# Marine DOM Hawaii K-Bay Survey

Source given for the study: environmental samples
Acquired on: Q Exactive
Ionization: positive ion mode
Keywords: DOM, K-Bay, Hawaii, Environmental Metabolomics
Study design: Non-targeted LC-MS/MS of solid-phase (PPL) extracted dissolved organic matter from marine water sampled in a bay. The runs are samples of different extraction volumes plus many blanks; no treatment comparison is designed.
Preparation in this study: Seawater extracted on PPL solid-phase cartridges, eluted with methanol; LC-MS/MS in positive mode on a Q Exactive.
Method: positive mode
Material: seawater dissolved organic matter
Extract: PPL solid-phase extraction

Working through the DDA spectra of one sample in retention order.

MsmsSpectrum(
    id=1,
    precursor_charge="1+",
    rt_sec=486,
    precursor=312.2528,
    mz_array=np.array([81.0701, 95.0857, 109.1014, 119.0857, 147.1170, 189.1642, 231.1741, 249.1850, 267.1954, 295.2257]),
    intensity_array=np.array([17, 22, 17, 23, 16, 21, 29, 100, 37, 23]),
    label=["C6H9+", "C7H11+", "C8H13+", "C9H11+", "C11H15+", "", "C16H23O+ (C2H11NO2 lost)", "C16H25O2+ (C2H9NO lost)", "C16H27O3+ (C2H7N lost)", "C18H31O3+ (NH3 lost)"]
)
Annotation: Ion formula C18H34NO3+; adduct and structure open.

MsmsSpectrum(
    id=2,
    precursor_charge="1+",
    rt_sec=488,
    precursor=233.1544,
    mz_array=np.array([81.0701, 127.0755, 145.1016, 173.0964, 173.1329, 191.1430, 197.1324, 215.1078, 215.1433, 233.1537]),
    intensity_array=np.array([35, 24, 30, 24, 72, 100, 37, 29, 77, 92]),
    label=["C6H9+", "C7H11O2+", "C11H13+ (C4H8O2 lost)", "C12H13O+ (C3H8O lost)", "C13H17+ (C2H4O2 lost)", "C13H19O+ (C2H2O lost)", "C15H17+ (2 H2O lost)", "", "C15H19O+ (H2O lost)", "precursor"]
)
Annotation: Ion formula C15H21O2+; adduct and structure open.

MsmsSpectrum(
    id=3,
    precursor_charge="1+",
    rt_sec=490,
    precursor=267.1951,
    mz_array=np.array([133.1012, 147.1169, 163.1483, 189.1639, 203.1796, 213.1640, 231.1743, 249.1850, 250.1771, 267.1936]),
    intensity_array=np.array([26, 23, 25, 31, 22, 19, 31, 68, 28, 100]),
    label=["C10H13+", "C11H15+", "C12H19+", "C14H21+ (C2H6O3 lost)", "C15H23+ (CH2O2 + H2O lost)", "C16H21+ (3 H2O lost)", "C16H23O+ (2 H2O lost)", "C16H25O2+ (H2O lost)", "", "precursor"]
)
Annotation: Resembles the [M+H-H2O]+ spectrum of 12,15-dihydroxy-7-methyl-8-oxabicyclo[11.3.0]hexadeca-2,10-dien-9-one (CC1CCCC=CC2CC(O)CC2C(O)C=CC(=O)O1, m/z 263.1642); the precursor differs by +H4. Ion formula C16H27O3+. The link is tentative. Possibly an in-source product of 1.

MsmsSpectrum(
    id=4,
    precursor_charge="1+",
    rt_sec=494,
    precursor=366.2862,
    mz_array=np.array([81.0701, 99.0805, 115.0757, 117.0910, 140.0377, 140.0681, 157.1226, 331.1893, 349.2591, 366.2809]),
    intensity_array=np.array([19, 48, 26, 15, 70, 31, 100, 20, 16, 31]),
    label=["C6H9+", "C6H11O+", "C6H11O2+", "C6H13O2+", "", "", "C9H17O2+", "", "C18H37O6+ (NH3 lost)", "precursor"]
)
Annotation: Likely formula C18H36O6 ([M+NH4]+, ion C18H40NO6+).

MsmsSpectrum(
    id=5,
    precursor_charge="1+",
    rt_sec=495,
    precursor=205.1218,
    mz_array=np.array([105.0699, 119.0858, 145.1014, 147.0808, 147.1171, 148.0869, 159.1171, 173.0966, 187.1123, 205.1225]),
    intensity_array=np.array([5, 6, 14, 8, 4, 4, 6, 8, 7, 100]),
    label=["C8H9+", "C9H11+ (C4H6O2 lost)", "C11H13+ (C2H4O2 lost)", "C10H11O+ (C3H6O lost)", "C11H15+ (C2H2O2 lost)", "", "C12H15+ (CH2O2 lost)", "C12H13O+ (CH4O lost)", "C13H15O+ (H2O lost)", "precursor"]
)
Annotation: Ion formula C13H17O2+; adduct and structure open.

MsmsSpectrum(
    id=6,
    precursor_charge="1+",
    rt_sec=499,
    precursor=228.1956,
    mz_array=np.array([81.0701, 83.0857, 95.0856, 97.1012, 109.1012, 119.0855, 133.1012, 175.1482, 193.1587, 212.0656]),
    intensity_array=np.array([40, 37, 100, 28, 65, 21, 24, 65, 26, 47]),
    label=["C6H9+", "C6H11+", "C7H11+", "C7H13+", "C8H13+", "C9H11+", "C10H13+ (C3H13NO2 lost)", "C13H19+ (2 H2O + NH3 lost)", "C13H21O+ (H2O + NH3 lost)", ""]
)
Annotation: Ion formula C13H26NO2+; adduct and structure open. Likely class: Fatty Acyls.

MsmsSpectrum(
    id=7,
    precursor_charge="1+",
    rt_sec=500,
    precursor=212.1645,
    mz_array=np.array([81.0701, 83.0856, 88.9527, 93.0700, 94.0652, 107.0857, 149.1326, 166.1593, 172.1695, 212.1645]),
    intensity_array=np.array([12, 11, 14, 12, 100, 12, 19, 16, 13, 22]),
    label=["C6H9+", "C6H11+", "", "C7H9+", "C6H8N+", "C8H11+", "C11H17+ (CH5NO2 lost)", "C11H20N+ (CH2O2 lost)", "", "precursor"]
)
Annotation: Ion formula C12H22NO2+; adduct and structure open.

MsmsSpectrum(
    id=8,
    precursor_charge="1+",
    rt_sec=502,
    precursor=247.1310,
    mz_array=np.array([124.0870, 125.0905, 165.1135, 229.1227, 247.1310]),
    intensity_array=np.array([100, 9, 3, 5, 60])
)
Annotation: No annotation.

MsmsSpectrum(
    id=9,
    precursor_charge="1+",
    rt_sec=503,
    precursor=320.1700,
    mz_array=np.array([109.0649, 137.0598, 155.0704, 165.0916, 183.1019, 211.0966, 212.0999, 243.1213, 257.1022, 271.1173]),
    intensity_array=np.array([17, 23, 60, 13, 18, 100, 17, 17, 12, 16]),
    label=["C7H9O+", "C8H9O2+", "C8H11O3+", "C10H13O2+", "C10H15O3+", "C11H15O4+", "", "C12H19O5+ (C2H7NO2 lost)", "C12H17O6+ (C2H9NO lost)", "C13H19O6+ (CH7NO lost)"]
)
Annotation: Likely formula C14H22O7 ([M+NH4]+, ion C14H26NO7+).

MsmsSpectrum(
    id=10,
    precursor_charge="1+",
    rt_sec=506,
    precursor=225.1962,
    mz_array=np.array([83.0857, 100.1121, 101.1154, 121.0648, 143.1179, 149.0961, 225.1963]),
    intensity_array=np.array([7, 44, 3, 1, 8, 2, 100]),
    label=["C6H11+ (piece *C1CCCCC1)", "C6H14N+ (piece *NC1CCCCC1)", "", "", "C7H15N2O+ (piece *NC(=O)NC1CCCCC1)", "", "precursor"]
)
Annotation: C13H24N2O, seen as [M+H]+; assigned to Dicyclohexylurea, O=C(NC1CCCCC1)NC1CCCCC1.
Structure candidates for C13H24N2O [M+H]+, most likely first: Dicyclohexylurea, O=C(NC1CCCCC1)NC1CCCCC1: 0.97 | not listed: 0.03

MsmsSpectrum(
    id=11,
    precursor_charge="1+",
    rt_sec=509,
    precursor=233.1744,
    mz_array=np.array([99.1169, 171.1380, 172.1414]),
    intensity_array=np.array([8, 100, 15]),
    label=["C7H15+", "C10H19O2+ (C2H6O2 lost)", ""]
)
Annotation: Likely formula C12H24O4 ([M+H]+, ion C12H25O4+). Likely class: Fatty Acyls.
Structure candidates for C12H24O4 [M+H]+, most likely first: 2-(2-hydroxyethoxy)ethyl octanoate, CCCCCCCC(=O)OCCOCCO: 0.25 | 2-(2-hydroxyethoxy)ethyl 2-ethylhexanoate, CCCCC(CC)C(=O)OCCOCCO: 0.10 | CCCC(CCC)C(=O)OCCOCCO (in silico): 0.04 | not listed: 0.61

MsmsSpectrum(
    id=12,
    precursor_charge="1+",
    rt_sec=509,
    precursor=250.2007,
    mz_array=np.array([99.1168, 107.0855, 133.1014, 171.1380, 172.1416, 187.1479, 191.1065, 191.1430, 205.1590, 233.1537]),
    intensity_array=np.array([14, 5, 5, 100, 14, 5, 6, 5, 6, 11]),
    label=["C7H15+", "C8H11+", "C10H13+", "C10H19O2+ (C2H9NO2 lost)", "", "", "", "", "", ""]
)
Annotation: Likely formula C12H24O4 ([M+NH4]+, ion C12H28NO4+).

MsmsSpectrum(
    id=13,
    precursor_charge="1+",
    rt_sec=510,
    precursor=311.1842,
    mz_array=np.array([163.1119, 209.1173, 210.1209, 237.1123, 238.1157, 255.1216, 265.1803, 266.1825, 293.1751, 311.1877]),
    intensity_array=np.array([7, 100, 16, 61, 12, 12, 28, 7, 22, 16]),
    label=["C11H15O+", "C12H17O3+", "", "C13H17O4+ (C4H10O lost)", "", "C13H19O5+ (C4H8 lost)", "C16H25O3+ (CH2O2 lost)", "", "C17H25O4+ (H2O lost)", "precursor"]
)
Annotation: Ion formula C17H27O5+; adduct and structure open.

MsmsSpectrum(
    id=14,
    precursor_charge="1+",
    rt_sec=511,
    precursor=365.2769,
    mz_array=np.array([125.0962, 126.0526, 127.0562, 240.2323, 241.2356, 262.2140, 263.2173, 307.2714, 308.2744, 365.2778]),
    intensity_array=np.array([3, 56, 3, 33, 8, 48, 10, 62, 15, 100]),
    label=["C8H13O+", "C4H9NNaO2+", "", "C15H30NO+", "", "C15H29NNaO+", "", "C17H36N2NaO+ (C2H2O2 lost)", "", "precursor"]
)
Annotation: [M+Na]+ of C19H38N2O3: Lauramidopropyl betaine, CCCCCCCCCCCC(=O)NCCC[N+](C)(C)CC(=O)[O-], or an isomer much like it. Likely class: Carboxylic acids and derivatives.
Structure candidates for C19H38N2O3 [M+Na]+, most likely first: Lauramidopropyl betaine, CCCCCCCCCCCC(=O)NCCC[N+](C)(C)CC(=O)[O-]: 0.92 | not listed: 0.08

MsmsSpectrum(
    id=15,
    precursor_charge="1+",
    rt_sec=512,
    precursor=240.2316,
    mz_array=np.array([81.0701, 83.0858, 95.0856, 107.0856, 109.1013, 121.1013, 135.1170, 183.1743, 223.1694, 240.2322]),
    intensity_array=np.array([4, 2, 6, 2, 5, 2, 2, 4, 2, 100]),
    label=["C6H9+", "C6H11+", "C7H11+", "C8H11+", "C8H13+", "C9H13+", "", "C12H23O+ (C3H7N lost)", "", "precursor"]
)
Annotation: Ion formula C15H30NO+; adduct and structure open.

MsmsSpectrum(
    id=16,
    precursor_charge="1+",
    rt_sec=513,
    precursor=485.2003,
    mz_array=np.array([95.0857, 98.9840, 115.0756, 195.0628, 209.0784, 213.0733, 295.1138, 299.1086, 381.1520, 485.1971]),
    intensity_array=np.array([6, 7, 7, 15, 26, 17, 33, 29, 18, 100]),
    label=["C7H11+", "", "C6H11O2+", "C8H12NaO4+", "C9H14NaO4+", "C8H14NaO5+", "C13H20NaO6+", "C12H20NaO7+", "", "precursor"]
)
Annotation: Likely formula C21H34O11 ([M+Na]+, ion C21H34NaO11+). Likely class: Carboxylic acids and derivatives.
Structure candidates for C21H34O11 [M+Na]+, most likely first: COC(=O)CC(C)OC(=O)CC(C)OC(=O)CC(C)OC(=O)CC(C)OC(=O)CC(C)O (in silico): 0.23 | not listed: 0.77

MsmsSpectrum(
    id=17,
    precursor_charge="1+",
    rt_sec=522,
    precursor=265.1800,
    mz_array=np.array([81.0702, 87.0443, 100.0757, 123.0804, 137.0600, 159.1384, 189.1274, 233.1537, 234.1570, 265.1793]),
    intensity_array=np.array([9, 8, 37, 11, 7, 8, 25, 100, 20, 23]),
    label=["C6H9+", "C4H7O2+", "", "C8H11O+", "C8H9O2+", "C9H19O2+", "C13H17O+ (C3H8O2 lost)", "C15H21O2+ (CH4O lost)", "", "precursor"]
)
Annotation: Ion formula C16H25O3+; adduct and structure open.

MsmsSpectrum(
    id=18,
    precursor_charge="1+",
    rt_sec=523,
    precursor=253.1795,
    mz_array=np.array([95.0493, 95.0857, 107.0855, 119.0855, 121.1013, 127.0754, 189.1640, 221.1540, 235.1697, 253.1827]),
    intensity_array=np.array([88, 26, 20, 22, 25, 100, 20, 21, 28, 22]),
    label=["C6H7O+", "C7H11+", "C8H11+", "C9H11+", "C9H13+", "C7H11O2+", "C14H21+ (CH2O2 + H2O lost)", "C14H21O2+ (CH4O lost)", "C15H23O2+ (H2O lost)", "precursor"]
)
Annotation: Likely formula C15H24O3 ([M+H]+, ion C15H25O3+).

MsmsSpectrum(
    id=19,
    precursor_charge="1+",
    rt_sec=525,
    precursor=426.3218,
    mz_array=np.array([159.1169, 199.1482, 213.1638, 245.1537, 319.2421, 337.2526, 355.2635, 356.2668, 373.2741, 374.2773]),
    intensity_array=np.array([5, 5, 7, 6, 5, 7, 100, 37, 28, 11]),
    label=["C12H15+", "C15H19+", "C16H21+", "", "", "C24H33O+ (H11NO4 lost)", "C24H35O2+ (H9NO3 lost)", "", "C24H37O3+ (2 H2O + NH3 lost)", ""]
)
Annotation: C24H40O5, seen as [M+NH4]+. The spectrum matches cholic acid, CC(CCC(=O)O)C1CCC2C3C(O)CC4CC(O)CCC4(C)C3CC(O)C12C (MSI level 2). (Steroids and steroid derivatives)

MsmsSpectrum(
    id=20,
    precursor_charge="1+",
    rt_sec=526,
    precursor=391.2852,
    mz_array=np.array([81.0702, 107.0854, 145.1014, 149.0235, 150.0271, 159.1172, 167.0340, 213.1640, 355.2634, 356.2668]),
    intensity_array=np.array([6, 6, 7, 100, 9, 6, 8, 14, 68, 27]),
    label=["C6H9+", "C8H11+", "C11H13+", "C8H5O3+", "", "C12H15+", "C8H7O4+", "C16H21+", "C24H35O2+ (2 H2O lost)", ""]
)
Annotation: Ion formula C24H39O4+; adduct and structure open. Likely class: Steroids and steroid derivatives.
